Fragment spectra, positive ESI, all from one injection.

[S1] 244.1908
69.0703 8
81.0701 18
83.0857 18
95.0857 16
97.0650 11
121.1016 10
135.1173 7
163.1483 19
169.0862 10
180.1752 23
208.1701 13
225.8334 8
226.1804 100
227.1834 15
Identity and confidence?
C13H26NO3+; most likely C13H25NO3 as [M+H]+. No structure assigned. Class: Fatty Acyls. Eluted at 4.2 min.
Peak formulas, by exact mass: 69.0703: C5H9+ | 81.0701: C6H9+ | 83.0857: C6H11+ | 95.0857: C7H11+ | 97.0650: C6H9O+ | 121.1016: C9H13+ | 135.1173: C10H15+ | 163.1483: C12H19+ | 180.1752: C12H22N+ | 208.1701: C13H22NO+ | 226.1804: C13H24NO2+
Chance of each structure for C13H25NO3 [M+H]+: 13-amino-13-oxotridecanoic acid, NC(=O)CCCCCCCCCCCC(=O)O (in silico) 0.21 | something else 0.79

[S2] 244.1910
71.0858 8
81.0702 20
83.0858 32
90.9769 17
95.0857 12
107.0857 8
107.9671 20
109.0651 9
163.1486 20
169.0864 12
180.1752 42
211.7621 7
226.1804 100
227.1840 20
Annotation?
C13H26NO3+; most likely C13H25NO3 as [M+H]+. No structure assigned. Class: Fatty Acyls. Eluted at 4.8 min.
Peak formulas, by exact mass: 71.0858: C5H11+ | 81.0702: C6H9+ | 83.0858: C6H11+ | 95.0857: C7H11+ | 107.0857: C8H11+ | 109.0651: C7H9O+ | 163.1486: C12H19+ | 180.1752: C12H22N+ | 226.1804: C13H24NO2+
Chance of each structure for C13H25NO3 [M+H]+: 13-amino-13-oxotridecanoic acid, NC(=O)CCCCCCCCCCCC(=O)O (in silico) 0.13 | N-Undecanoylglycine, CCCCCCCCCCC(=O)NCC(=O)O 0.05 | something else 0.82

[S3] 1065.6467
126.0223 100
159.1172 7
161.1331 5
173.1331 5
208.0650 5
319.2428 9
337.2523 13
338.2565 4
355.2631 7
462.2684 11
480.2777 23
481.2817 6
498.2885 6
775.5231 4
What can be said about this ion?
No annotation. Eluted at 3.4 min.

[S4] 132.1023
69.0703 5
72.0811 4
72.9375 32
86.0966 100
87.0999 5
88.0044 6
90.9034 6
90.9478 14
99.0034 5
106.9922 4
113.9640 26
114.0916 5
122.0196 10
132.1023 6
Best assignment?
C6H14NO2+; most likely C6H13NO2 as [M+H]+. No structure assigned. Class: Carboxylic acids and derivatives. Eluted at 2.1 min.
Peak formulas, by exact mass: 69.0703: C5H9+ | 72.0811: C4H10N+ | 86.0966: C5H12N+ | 114.0916: C6H12NO+ | 132.1023: C6H14NO2+ precursor
Chance of each structure for C6H13NO2 [M+H]+: Leucine, CC(C)CC(N)C(=O)O 0.29 | Isoleucine, CCC(C)C(N)C(=O)O 0.12 | Norleucine, CCCCC(N)C(=O)O 0.05 | something else 0.54

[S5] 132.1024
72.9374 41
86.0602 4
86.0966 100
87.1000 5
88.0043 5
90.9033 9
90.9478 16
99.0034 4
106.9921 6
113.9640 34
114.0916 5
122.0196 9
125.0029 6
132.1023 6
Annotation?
C6H14NO2+; most likely C6H13NO2 as [M+H]+. No structure assigned. Class: Carboxylic acids and derivatives. Eluted at 1.5 min.
Peak formulas, by exact mass: 86.0602: C4H8NO+ | 86.0966: C5H12N+ | 114.0916: C6H12NO+ | 132.1023: C6H14NO2+ precursor
Chance of each structure for C6H13NO2 [M+H]+: Leucine, CC(C)CC(N)C(=O)O 0.29 | Isoleucine, CCC(C)C(N)C(=O)O 0.12 | Norleucine, CCCCC(N)C(=O)O 0.05 | something else 0.54

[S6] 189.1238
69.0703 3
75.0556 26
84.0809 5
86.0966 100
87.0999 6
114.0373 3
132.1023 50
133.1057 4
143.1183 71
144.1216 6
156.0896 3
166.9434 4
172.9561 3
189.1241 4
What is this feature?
The ion is C8H17N2O3+. Class: Carboxylic acids and derivatives. Eluted at 0.5 min.
Peak formulas, by exact mass: 75.0556: C2H7N2O+ | 84.0809: C5H10N+ | 86.0966: C5H12N+ | 132.1023: C6H14NO2+ | 143.1183: C7H15N2O+ | 189.1241: C8H17N2O3+ precursor

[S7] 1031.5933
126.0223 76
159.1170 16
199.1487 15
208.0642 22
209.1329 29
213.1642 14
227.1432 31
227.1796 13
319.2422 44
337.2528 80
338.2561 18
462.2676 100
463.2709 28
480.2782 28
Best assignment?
The ion is C52H91N2O14S2+. Class: Steroids and steroid derivatives. Eluted at 3.6 min.
Peak formulas, by exact mass: 126.0223: C2H8NO3S+ | 159.1170: C12H15+ | 199.1487: C15H19+ | 208.0642: C7H14NO4S+ | 213.1642: C16H21+ | 227.1432: C16H19O+ | 227.1796: C17H23+ | 462.2676: C26H40NO4S+
Chance of each structure for C26H45NO7S [2M+H]+: taurohyocholic acid, CC(CCC(=O)NCCS(=O)(=O)O)C1CCC2C3C(O)C(O)C4CC(O)CCC4(C)C3CCC12C 0.30 | something else 0.70

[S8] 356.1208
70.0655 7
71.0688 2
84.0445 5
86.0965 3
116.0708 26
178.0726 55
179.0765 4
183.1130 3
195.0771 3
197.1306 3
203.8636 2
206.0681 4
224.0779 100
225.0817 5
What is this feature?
C13H18N5O7+; most likely C13H17N5O7 as [M+H]+. No structure assigned. Class: Purine nucleosides. Eluted at 0.8 min.
Peak formulas, by exact mass: 70.0655: C4H8N+ | 84.0445: C4H6NO+ | 116.0708: C5H10NO2+ | 178.0726: C7H8N5O+ | 224.0779: C8H10N5O3+
Chance of each structure for C13H17N5O7 [M+H]+: CC(Nc1nc(O)c2ncn(C3OC(CO)C(O)C3O)c2n1)C(=O)O 0.39 | CC(C(=O)O)C12N=CN(C3OC(CO)C(O)C3O)C1=NC(=N)NC2=O 0.04 | something else 0.57

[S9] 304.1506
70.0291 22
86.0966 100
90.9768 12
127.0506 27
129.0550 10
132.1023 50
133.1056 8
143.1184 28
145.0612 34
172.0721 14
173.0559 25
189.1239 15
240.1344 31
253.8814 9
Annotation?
C12H22N3O6+; most likely C12H21N3O6 as [M+H]+. No structure assigned. Eluted at 0.8 min.
Peak formulas, by exact mass: 70.0291: C3H4NO+ | 86.0966: C5H12N+ | 127.0506: C5H7N2O2+ | 129.0550: C6H9O3+ | 132.1023: C6H14NO2+ | 143.1184: C7H15N2O+ | 145.0612: C5H9N2O3+ | 172.0721: C6H10N3O3+ | 173.0559: C6H9N2O4+ | 189.1239: C8H17N2O3+ | 240.1344: C11H18N3O3+
Chance of each structure for C12H21N3O6 [M+H]+: Asp-Gly-Ile, CCC(C)C(NC(=O)CNC(=O)C(N)CC(=O)O)C(=O)O 0.12 | Asp-Gly-Leu, CC(C)CC(NC(=O)CNC(=O)C(N)CC(=O)O)C(=O)O 0.05 | Gly-Asp-Ile, CCC(C)C(NC(=O)C(CC(=O)O)NC(=O)CN)C(=O)O 0.03 | something else 0.80

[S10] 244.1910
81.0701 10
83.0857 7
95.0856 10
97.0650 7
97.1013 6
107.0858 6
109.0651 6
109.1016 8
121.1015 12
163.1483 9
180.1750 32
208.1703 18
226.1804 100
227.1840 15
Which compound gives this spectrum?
C13H26NO3+; most likely C13H25NO3 as [M+H]+. No structure assigned. Class: Fatty Acyls. Eluted at 4.0 min.
Peak formulas, by exact mass: 81.0701: C6H9+ | 83.0857: C6H11+ | 95.0856: C7H11+ | 97.0650: C6H9O+ | 97.1013: C7H13+ | 107.0858: C8H11+ | 109.0651: C7H9O+ | 109.1016: C8H13+ | 121.1015: C9H13+ | 163.1483: C12H19+ | 180.1750: C12H22N+ | 208.1703: C13H22NO+ | 226.1804: C13H24NO2+
Chance of each structure for C13H25NO3 [M+H]+: 13-amino-13-oxotridecanoic acid, NC(=O)CCCCCCCCCCCC(=O)O (in silico) 0.21 | something else 0.79

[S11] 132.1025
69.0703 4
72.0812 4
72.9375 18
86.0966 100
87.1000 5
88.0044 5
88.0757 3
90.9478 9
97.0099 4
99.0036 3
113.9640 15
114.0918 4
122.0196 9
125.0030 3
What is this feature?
C6H14NO2+; most likely C6H13NO2 as [M+H]+. No structure assigned. Class: Carboxylic acids and derivatives. Eluted at 2.5 min.
Peak formulas, by exact mass: 69.0703: C5H9+ | 86.0966: C5H12N+
Chance of each structure for C6H13NO2 [M+H]+: Leucine, CC(C)CC(N)C(=O)O 0.29 | Isoleucine, CCC(C)C(N)C(=O)O 0.12 | Norleucine, CCCCC(N)C(=O)O 0.05 | something else 0.54

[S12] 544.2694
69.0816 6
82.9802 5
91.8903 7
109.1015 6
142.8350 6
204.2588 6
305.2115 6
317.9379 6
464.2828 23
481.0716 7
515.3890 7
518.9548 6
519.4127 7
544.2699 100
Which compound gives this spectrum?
Unassigned. Eluted at 4.0 min.

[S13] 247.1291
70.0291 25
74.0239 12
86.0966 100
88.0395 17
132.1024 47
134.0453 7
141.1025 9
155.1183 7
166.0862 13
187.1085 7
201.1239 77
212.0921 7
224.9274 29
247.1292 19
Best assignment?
C10H19N2O5+; most likely C10H18N2O5 as [M+H]+. No structure assigned. Eluted at 0.7 min.
Peak formulas, by exact mass: 70.0291: C3H4NO+ | 74.0239: C2H4NO2+ | 86.0966: C5H12N+ | 88.0395: C3H6NO2+ | 132.1024: C6H14NO2+ | 134.0453: C4H8NO4+ | 141.1025: C7H13N2O+ | 155.1183: C8H15N2O+ | 166.0862: C9H12NO2+ | 187.1085: C8H15N2O3+ | 201.1239: C9H17N2O3+ | 212.0921: C10H14NO4+ | 247.1292: C10H19N2O5+ precursor
Chance of each structure for C10H18N2O5 [M+H]+: beta-Aspartylleucine, CC(C)CC(NC(=O)CC(N)C(=O)O)C(=O)O 0.43 | Asp-Ile, CCC(C)C(NC(=O)C(N)CC(=O)O)C(=O)O 0.03 | something else 0.54

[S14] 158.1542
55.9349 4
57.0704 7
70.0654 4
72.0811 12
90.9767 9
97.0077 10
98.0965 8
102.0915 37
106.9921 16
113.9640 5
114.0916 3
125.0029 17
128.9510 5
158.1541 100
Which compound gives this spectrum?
The ion is C9H20NO+. Eluted at 4.1 min.
Peak formulas, by exact mass: 57.0704: C4H9+ | 70.0654: C4H8N+ | 72.0811: C4H10N+ | 98.0965: C6H12N+ | 102.0915: C5H12NO+ | 114.0916: C6H12NO+ | 158.1541: C9H20NO+ precursor

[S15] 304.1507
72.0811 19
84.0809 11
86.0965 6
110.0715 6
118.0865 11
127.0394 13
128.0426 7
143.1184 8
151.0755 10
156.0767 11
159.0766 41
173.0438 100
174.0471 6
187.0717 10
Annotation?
C12H22N3O6+; most likely C12H21N3O6 as [M+H]+. No structure assigned. Eluted at 0.5 min.
Peak formulas, by exact mass: 72.0811: C4H10N+ | 84.0809: C5H10N+ | 86.0965: C5H12N+ | 110.0715: C5H8N3+ | 118.0865: C5H12NO2+ | 127.0394: C6H7O3+ | 143.1184: C7H15N2O+ | 151.0755: C9H11O2+ | 156.0767: C6H10N3O2+ | 159.0766: C6H11N2O3+ | 173.0438: C5H7N3O4+• | 187.0717: C7H11N2O4+

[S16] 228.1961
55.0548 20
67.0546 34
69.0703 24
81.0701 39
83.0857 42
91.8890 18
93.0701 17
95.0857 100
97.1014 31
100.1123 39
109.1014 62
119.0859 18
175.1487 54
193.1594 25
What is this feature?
The ion is C13H26NO2+. Class: Fatty Acyls. Eluted at 4.0 min.
Peak formulas, by exact mass: 55.0548: C4H7+ | 67.0546: C5H7+ | 69.0703: C5H9+ | 81.0701: C6H9+ | 83.0857: C6H11+ | 93.0701: C7H9+ | 95.0857: C7H11+ | 97.1014: C7H13+ | 100.1123: C6H14N+ | 109.1014: C8H13+ | 119.0859: C9H11+ | 175.1487: C13H19+ | 193.1594: C13H21O+

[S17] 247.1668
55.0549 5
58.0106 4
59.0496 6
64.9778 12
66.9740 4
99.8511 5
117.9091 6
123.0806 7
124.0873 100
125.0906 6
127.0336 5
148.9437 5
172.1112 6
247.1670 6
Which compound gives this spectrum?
The ion is C12H19N6+. Eluted at 4.2 min.
Peak formulas, by exact mass: 55.0549: C4H7+ | 124.0873: C6H10N3+ | 247.1670: C12H19N6+ precursor

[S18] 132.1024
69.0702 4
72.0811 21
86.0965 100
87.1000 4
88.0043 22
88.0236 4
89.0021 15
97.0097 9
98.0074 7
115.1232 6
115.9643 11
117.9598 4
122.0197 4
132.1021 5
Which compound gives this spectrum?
C6H14NO2+; most likely C6H13NO2 as [M+H]+. No structure assigned. Class: Carboxylic acids and derivatives. Eluted at 5.1 min.
Peak formulas, by exact mass: 72.0811: C4H10N+ | 86.0965: C5H12N+ | 132.1021: C6H14NO2+ precursor
Chance of each structure for C6H13NO2 [M+H]+: Leucine, CC(C)CC(N)C(=O)O 0.32 | Isoleucine, CCC(C)C(N)C(=O)O 0.08 | something else 0.60

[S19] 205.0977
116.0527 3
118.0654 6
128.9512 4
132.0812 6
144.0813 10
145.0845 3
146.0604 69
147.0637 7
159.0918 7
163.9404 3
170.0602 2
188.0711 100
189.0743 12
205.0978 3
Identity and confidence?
[M+H]+ of Tryptophan (C11H12N2O2); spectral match. NC(Cc1c[nH]c2ccccc12)C(=O)O Alternative with the same formula: O=C(O)CNCc1c[nH]c2ccccc12. Compound class: Organoheterocyclic compounds > Indoles and derivatives. Eluted at 1.0 min.
Peak formulas, by exact mass: 118.0654: C8H8N+ | 132.0812: C9H10N+ | 144.0813: C10H10N+ | 146.0604: C9H8NO+ | 159.0918: C10H11N2+ | 170.0602: C11H8NO+ | 188.0711: C11H10NO2+ | 205.0978: C11H13N2O2+ precursor

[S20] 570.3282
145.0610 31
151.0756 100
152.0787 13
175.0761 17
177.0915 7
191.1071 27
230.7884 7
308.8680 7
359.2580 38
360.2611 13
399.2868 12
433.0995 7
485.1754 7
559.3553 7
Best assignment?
Unknown. Eluted at 4.7 min.

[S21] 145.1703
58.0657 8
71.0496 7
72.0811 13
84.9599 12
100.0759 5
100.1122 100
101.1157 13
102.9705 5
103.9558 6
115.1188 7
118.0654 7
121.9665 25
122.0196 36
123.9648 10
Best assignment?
C8H21N2+; most likely C8H20N2 as [M+H]+. No structure assigned. Class: Organonitrogen compounds. Eluted at 2.7 min.
Peak formulas, by exact mass: 58.0657: C3H8N+ | 72.0811: C4H10N+ | 100.1122: C6H14N+

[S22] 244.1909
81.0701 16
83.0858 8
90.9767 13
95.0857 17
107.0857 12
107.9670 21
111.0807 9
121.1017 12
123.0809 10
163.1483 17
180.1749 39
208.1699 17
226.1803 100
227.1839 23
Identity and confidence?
C13H26NO3+; most likely C13H25NO3 as [M+H]+. No structure assigned. Class: Fatty Acyls. Eluted at 4.6 min.
Peak formulas, by exact mass: 81.0701: C6H9+ | 83.0858: C6H11+ | 95.0857: C7H11+ | 107.0857: C8H11+ | 111.0807: C7H11O+ | 121.1017: C9H13+ | 123.0809: C8H11O+ | 163.1483: C12H19+ | 180.1749: C12H22N+ | 208.1699: C13H22NO+ | 226.1803: C13H24NO2+
Chance of each structure for C13H25NO3 [M+H]+: 13-amino-13-oxotridecanoic acid, NC(=O)CCCCCCCCCCCC(=O)O (in silico) 0.13 | N-Undecanoylglycine, CCCCCCCCCCC(=O)NCC(=O)O 0.05 | something else 0.82

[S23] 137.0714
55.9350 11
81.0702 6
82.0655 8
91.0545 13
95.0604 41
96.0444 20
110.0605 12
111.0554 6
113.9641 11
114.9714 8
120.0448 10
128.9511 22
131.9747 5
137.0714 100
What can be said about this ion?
The ion is C7H9N2O+. Eluted at 1.8 min.
Peak formulas, by exact mass: 81.0702: C6H9+ | 82.0655: C5H8N+ | 95.0604: C5H7N2+ | 96.0444: C5H6NO+ | 110.0605: C6H8NO+ | 111.0554: C5H7N2O+ | 120.0448: C7H6NO+ | 137.0714: C7H9N2O+ precursor

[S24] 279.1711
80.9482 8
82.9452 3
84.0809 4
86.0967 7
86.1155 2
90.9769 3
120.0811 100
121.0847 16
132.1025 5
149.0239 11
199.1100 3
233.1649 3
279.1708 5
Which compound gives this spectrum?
H-Phe-Leu-OH, C15H22N2O3, [M+H]+, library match (level 2). SMILES C(c1ccccc1)C(N)C(=O)NC(CC(C)C)C(=O)O The isomer Phenylalanylisoleucine (CCC(C)C(NC(=O)C(N)Cc1ccccc1)C(=O)O) fits about as well. (Organic acids and derivatives / Carboxylic acids and derivatives). Eluted at 2.4 min.
Peak formulas, by exact mass: 84.0809: C5H10N+ | 86.0967: C5H12N+ | 120.0811: C8H10N+ | 132.1025: C6H14NO2+ | 233.1649: C14H21N2O+ | 279.1708: C15H23N2O3+ precursor

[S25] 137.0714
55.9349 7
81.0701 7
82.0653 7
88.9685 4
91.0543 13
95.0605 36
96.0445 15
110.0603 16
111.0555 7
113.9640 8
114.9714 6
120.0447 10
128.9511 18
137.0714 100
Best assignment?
The ion is C7H9N2O+. Eluted at 0.9 min.
Peak formulas, by exact mass: 81.0701: C6H9+ | 82.0653: C5H8N+ | 95.0605: C5H7N2+ | 96.0445: C5H6NO+ | 110.0603: C6H8NO+ | 111.0555: C5H7N2O+ | 120.0447: C7H6NO+ | 137.0714: C7H9N2O+ precursor

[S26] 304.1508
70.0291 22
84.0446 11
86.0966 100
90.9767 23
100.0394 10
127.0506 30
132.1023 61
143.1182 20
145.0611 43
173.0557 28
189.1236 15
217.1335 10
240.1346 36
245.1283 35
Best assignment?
C12H22N3O6+; most likely C12H21N3O6 as [M+H]+. No structure assigned. Class: Polypeptides. Eluted at 0.9 min.
Peak formulas, by exact mass: 70.0291: C3H4NO+ | 84.0446: C4H6NO+ | 86.0966: C5H12N+ | 100.0394: C4H6NO2+ | 127.0506: C5H7N2O2+ | 132.1023: C6H14NO2+ | 143.1182: C7H15N2O+ | 145.0611: C5H9N2O3+ | 173.0557: C6H9N2O4+ | 189.1236: C8H17N2O3+ | 240.1346: C11H18N3O3+
Chance of each structure for C12H21N3O6 [M+H]+: Asp-Gly-Leu, CC(C)CC(NC(=O)CNC(=O)C(N)CC(=O)O)C(=O)O 0.16 | Asp-Gly-Ile, CCC(C)C(NC(=O)CNC(=O)C(N)CC(=O)O)C(=O)O 0.09 | something else 0.75

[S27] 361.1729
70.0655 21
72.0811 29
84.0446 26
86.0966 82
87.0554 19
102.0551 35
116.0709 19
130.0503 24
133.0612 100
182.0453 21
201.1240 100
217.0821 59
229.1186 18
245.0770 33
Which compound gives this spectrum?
C14H25N4O7+; most likely C14H24N4O7 as [M+H]+. No structure assigned. Eluted at 0.5 min.
Peak formulas, by exact mass: 70.0655: C4H8N+ | 72.0811: C4H10N+ | 84.0446: C4H6NO+ | 86.0966: C5H12N+ | 87.0554: C3H7N2O+ | 102.0551: C4H8NO2+ | 116.0709: C5H10NO2+ | 130.0503: C5H8NO3+ | 133.0612: C4H9N2O3+ | 182.0453: C8H8NO4+ | 201.1240: C9H17N2O3+ | 217.0821: C8H13N2O5+ | 229.1186: C10H17N2O4+ | 245.0770: C9H13N2O6+

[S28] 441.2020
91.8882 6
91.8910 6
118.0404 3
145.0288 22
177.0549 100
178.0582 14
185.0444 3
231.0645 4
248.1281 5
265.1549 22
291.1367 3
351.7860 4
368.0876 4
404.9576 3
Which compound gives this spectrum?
C24H28N2O6, [M+H]+: Diferuloyl putrescine or an isomer (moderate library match). COc1cc(C=CC(=O)NCCCCNC(=O)C=Cc2ccc(O)c(OC)c2)ccc1O. (Phenols). Eluted at 3.5 min.
Peak formulas, by exact mass: 145.0288: C9H5O2+ | 177.0549: C10H9O3+ | 248.1281: C14H18NO3+ | 265.1549: C14H21N2O3+

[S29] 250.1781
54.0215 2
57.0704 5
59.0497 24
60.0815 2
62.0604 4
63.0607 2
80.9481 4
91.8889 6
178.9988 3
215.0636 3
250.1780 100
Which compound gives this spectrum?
The ion is C13H25NNaO2+. Another ion of the same compound would help confirm this. Eluted at 4.1 min.
Peak formulas, by exact mass: 57.0704: C4H9+ | 59.0497: C3H7O+ | 60.0815: C3H10N+ | 62.0604: C2H8NO+ | 250.1780: C13H25NNaO2+ precursor

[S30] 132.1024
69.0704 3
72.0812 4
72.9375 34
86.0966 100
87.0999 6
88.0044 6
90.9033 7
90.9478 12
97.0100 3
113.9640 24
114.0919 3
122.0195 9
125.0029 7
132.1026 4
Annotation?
The ion is C6H14NO2+. Class: Carboxylic acids and derivatives. May be an in-source fragment. Eluted at 0.9 min.
Peak formulas, by exact mass: 72.0812: C4H10N+ | 86.0966: C5H12N+ | 132.1026: C6H14NO2+ precursor

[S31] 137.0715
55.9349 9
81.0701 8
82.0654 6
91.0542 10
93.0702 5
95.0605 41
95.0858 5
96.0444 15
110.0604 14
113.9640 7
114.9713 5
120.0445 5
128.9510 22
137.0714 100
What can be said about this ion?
The ion is C7H9N2O+. Eluted at 1.6 min.
Peak formulas, by exact mass: 81.0701: C6H9+ | 82.0654: C5H8N+ | 95.0605: C5H7N2+ | 96.0444: C5H6NO+ | 110.0604: C6H8NO+ | 120.0445: C7H6NO+ | 137.0714: C7H9N2O+ precursor

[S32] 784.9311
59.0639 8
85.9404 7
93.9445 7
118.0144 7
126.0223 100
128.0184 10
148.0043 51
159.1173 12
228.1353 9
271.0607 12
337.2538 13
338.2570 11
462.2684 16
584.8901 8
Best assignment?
Not annotated. Eluted at 3.4 min.

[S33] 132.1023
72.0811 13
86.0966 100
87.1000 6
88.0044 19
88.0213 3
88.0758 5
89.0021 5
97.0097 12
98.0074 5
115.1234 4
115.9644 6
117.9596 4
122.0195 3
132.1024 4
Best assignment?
C6H14NO2+; most likely C6H13NO2 as [M+H]+. No structure assigned. Class: Carboxylic acids and derivatives. Eluted at 4.9 min.
Peak formulas, by exact mass: 72.0811: C4H10N+ | 86.0966: C5H12N+ | 88.0758: C4H10NO+ | 132.1024: C6H14NO2+ precursor
Chance of each structure for C6H13NO2 [M+H]+: Leucine, CC(C)CC(N)C(=O)O 0.13 | Isoleucine, CCC(C)C(N)C(=O)O 0.06 | Norleucine, CCCCC(N)C(=O)O 0.04 | something else 0.77

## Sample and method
Sample origin: Mus musculus
Instrument: Q Exactive
Sample: treatment: mono-colonized with Bacteroides vulgatus; material: feces
Project: Mono-Colonized GF Reporter Mice
Keywords: Germ-free, Mouse
